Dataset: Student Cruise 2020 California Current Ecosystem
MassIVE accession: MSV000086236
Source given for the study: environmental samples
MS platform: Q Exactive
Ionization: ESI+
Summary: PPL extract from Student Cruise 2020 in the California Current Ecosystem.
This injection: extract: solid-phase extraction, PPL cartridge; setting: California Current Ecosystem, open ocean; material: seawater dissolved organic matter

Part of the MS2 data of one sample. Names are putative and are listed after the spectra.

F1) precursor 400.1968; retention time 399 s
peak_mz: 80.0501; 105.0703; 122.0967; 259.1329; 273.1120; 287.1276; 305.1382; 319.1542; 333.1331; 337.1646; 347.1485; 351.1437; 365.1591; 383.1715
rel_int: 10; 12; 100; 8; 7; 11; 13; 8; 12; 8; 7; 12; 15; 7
ann: -; C8H9+; -; C16H19O3+; -; -; -; C18H23O5+ (loss of CH7NO3); -; -; -; -; -; C19H27O8+ (loss of NH3)
F2) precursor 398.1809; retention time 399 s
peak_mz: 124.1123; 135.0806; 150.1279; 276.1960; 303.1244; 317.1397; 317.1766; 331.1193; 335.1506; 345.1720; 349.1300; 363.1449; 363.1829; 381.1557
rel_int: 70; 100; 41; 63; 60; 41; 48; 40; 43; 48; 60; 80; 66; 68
ann: -; C9H11O+; C10H16N+; C17H26NO2+; C17H19O5+ (loss of C2H9NO3); C18H21O5+ (loss of CH7NO3); -; C18H19O6+ (loss of CH9NO2); C18H23O6+ (loss of CH5NO2); -; C18H21O7+ (loss of CH7NO); C19H23O7+ (loss of H2O + NH3); -; C19H25O8+ (loss of NH3)
F3) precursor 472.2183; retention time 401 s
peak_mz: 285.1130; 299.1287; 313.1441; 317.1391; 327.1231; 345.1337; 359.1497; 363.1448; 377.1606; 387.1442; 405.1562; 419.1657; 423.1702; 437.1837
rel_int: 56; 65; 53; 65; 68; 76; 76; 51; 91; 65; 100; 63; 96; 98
ann: -; -; C19H21O4+; -; C19H19O5+; C19H21O6+; C20H23O6+; C19H23O7+; C20H25O7+ (loss of C2H9NO3); C21H23O7+ (loss of CH11NO3); C21H25O8+ (loss of CH9NO2); -; -; -

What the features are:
F1 (400.1968): Composition C19H30NO8+; not identified further.
F2 (398.1809): Composition C19H28NO8+; not identified further.
F3 (472.2183): C22H34NO10+; most likely C22H30O10 as [M+NH4]+. No structure assigned.
